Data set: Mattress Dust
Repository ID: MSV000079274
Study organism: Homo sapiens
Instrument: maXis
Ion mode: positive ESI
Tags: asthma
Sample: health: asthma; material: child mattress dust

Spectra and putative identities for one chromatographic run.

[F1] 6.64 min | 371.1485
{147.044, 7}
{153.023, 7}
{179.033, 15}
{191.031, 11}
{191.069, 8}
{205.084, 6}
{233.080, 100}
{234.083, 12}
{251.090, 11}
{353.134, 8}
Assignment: C21H23O6+; most likely C21H22O6 as [M+H]+. No structure assigned. Confidence 0.99.
Annotated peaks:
- 147.044 C9H7O2+
- 179.033 C9H7O4+
- 191.069 C11H11O3+
- 205.084 C12H13O3+
- 233.080 C13H13O4+
- 251.090 C13H15O5+

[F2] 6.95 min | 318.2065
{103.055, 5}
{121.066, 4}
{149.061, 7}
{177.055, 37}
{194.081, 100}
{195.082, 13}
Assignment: Ion formula C19H28NO3+; adduct and structure open. Confidence 1.00.
Annotated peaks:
- 103.055 C8H7+
- 121.066 C8H9O+
- 149.061 C9H9O2+
- 177.055 C10H9O3+
- 194.081 C10H12NO3+

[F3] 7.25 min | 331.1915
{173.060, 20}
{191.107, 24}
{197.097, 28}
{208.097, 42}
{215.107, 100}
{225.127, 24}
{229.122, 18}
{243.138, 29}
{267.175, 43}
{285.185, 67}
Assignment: Level 3: C20H26O4 | [M+H]+ | carnosol or isomer | CC(C)c1cc2c(c(O)c1O)C13CCCC(C)(C)C1CC2OC3=O.
Annotated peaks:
- 173.060 C11H9O2+
- 191.107 C12H15O2+
- 197.097 C14H13O+
- 215.107 C14H15O2+
- 225.127 C16H17O+
- 229.122 C15H17O2+
- 243.138 C16H19O2+
- 267.175 C19H23O+
- 285.185 C19H25O2+

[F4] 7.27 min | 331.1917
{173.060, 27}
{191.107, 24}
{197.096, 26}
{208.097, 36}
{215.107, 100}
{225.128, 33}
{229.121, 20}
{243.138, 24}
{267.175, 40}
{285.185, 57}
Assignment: C20H26O4, [M+H]+: carnosol or an isomer (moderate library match). CC(C)c1cc2c(c(O)c1O)C13CCCC(C)(C)C1CC2OC3=O. Belongs to Lipids and lipid-like molecules / Prenol lipids.
Annotated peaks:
- 173.060 C11H9O2+
- 191.107 C12H15O2+
- 197.096 C14H13O+
- 215.107 C14H15O2+
- 225.128 C16H17O+
- 229.121 C15H17O2+
- 243.138 C16H19O2+
- 267.175 C19H23O+
- 285.185 C19H25O2+

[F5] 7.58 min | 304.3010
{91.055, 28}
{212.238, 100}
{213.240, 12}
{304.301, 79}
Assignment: Benzododecinium, CCCCCCCCCCCC[N+](C)(C)Cc1ccccc1 or a close isomer (C21H38N, [M]+). Confidence 0.97.
Ranked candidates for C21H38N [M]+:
- Benzododecinium, CCCCCCCCCCCC[N+](C)(C)Cc1ccccc1 (0.97)
- other (0.03)
Annotated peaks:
- 91.055 C7H7+
- 212.238 C14H30N+
- 304.301 C21H38N+ (precursor)

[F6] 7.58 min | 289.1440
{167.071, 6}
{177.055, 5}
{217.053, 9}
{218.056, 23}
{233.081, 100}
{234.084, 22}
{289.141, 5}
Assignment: Ion formula C17H21O4+; adduct and structure open. Confidence 0.90.
Ranked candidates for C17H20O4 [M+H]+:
- 2,6-dimethoxy-5-methyl-3-(3-methylbut-2-enyl)chromen-4-one, COc1ccc2oc(OC)c(CC=C(C)C)c(=O)c2c1C (0.11)
- CC(C)=CCc1c(O)cc2oc(C(C)C)cc(=O)c2c1O (0.06)
- other (0.83)
Annotated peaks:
- 167.071 C9H11O3+
- 177.055 C10H9O3+
- 233.081 C13H13O4+
- 289.141 C17H21O4+ (precursor)

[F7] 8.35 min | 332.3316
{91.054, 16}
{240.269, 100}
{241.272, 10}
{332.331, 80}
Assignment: Benzyl-dimethyl-tetradecylammonium, CCCCCCCCCCCCCC[N+](C)(C)Cc1ccccc1 or a close isomer (C23H42N, [M]+). Class: Benzene and substituted derivatives. Confidence 0.97.
Ranked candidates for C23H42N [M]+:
- Benzyl-dimethyl-tetradecylammonium, CCCCCCCCCCCCCC[N+](C)(C)Cc1ccccc1 (0.97)
- other (0.03)
Annotated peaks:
- 91.054 C7H7+
- 240.269 C16H34N+
- 332.331 C23H42N+ (precursor)

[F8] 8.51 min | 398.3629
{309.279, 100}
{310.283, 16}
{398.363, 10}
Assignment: Ion formula C24H48NO3+; adduct and structure open. Confidence 0.93.
Annotated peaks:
- 309.279 C20H37O2+
- 398.363 C24H48NO3+ (precursor)

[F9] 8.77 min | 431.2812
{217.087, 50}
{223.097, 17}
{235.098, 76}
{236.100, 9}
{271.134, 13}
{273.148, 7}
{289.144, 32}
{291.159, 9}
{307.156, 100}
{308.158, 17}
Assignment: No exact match. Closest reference: a known compound, CCC(C)C(=O)C1C(=O)C(C)=C2OC(C(C)(O)CCC=C(C)C)CC2(CC=C(C)C)C1=O ([M+H]+ 445.2949), shifted by -14.0157 (-CH2). That gives C26H38O5 ([M+H]+). The formula is firmer than the structure.
Annotated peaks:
- 217.087 C13H13O3+
- 223.097 C12H15O4+
- 235.098 C13H15O4+
- 273.148 C17H21O3+
- 289.144 C17H21O4+
- 307.156 C17H23O5+

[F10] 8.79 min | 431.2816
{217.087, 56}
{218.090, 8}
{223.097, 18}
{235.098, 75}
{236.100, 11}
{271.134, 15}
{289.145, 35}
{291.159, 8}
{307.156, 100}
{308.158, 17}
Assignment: C26H39O5+; most likely C26H38O5 as [M+H]+. No structure assigned. Confidence 0.94.
Ranked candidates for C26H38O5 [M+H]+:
- Lupulone C, CC(C)=CCC1(CC=C(C)C)C(=O)C(C(=O)CC(C)C)=C2OC(C(C)(C)O)CC2=C1O (0.31)
- CCC(C)C(=O)C1=C(O)C(CC=C(C)C)=C2OC(C(C)(C)O)CC2(CC=C(C)C)C1=O (in silico) (0.07)
- CCC(C)C(=O)C1=C2OC(C(C)(C)O)CC2=C(O)C(CC=C(C)C)(CC=C(C)C)C1=O (0.05)
- other (0.57)
Annotated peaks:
- 217.087 C13H13O3+
- 223.097 C12H15O4+
- 235.098 C13H15O4+
- 271.134 C17H19O3+
- 289.145 C17H21O4+
- 291.159 C17H23O4+
- 307.156 C17H23O5+

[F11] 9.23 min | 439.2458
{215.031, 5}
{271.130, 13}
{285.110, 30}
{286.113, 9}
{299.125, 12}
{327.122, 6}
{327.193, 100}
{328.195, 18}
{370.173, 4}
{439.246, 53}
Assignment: C25H36NaO5+; most likely C25H36O5 as [M+Na]+. No structure assigned. This ion alone may not settle the call. Confidence 0.90.
Annotated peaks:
- 215.031 C10H8NaO4+
- 327.122 C17H20NaO5+
- 439.246 C25H36NaO5+ (precursor)

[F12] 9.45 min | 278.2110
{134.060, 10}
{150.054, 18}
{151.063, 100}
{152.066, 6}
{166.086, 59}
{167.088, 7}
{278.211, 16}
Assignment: Neutral formula C17H27NO2 ([M+H]+); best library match 2-Ethylhexyl 4-(dimethylamino)benzoate, SMILES C(CC)(CCCC)COC(=O)c1ccc(N(C)C)cc1.
Annotated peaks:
- 134.060 C8H8NO+
- 150.054 C8H8NO2+
- 166.086 C9H12NO2+ from *OC(=O)c1ccc(N(C)C)cc1
- 278.211 C17H28NO2+ (precursor)

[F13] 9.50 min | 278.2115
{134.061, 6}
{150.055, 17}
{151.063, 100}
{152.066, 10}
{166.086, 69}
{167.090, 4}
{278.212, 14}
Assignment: [M+H]+ of 2-Ethylhexyl 4-(dimethylamino)benzoate (C17H27NO2); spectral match. CCCCC(CC)COC(=O)c1ccc(N(C)C)cc1 Alternative with the same formula: Terbucarb (CNC(=O)Oc1c(C(C)(C)C)cc(C)cc1C(C)(C)C).
Annotated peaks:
- 134.061 C8H8NO+
- 150.055 C8H8NO2+
- 166.086 C9H12NO2+
- 278.212 C17H28NO2+ (precursor)

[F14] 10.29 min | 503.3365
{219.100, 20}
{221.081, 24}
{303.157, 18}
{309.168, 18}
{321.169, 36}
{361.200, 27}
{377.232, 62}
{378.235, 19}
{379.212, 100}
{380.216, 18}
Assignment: C30H47O6+; most likely C30H46O6 as [M+H]+. No structure assigned. Confidence 0.90.
Annotated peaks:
- 219.100 C13H15O3+
- 221.081 C12H13O4+
- 303.157 C18H23O4+
- 309.168 C17H25O5+
- 321.169 C18H25O5+
- 361.200 C21H29O5+
- 377.232 C22H33O5+
- 379.212 C21H31O6+
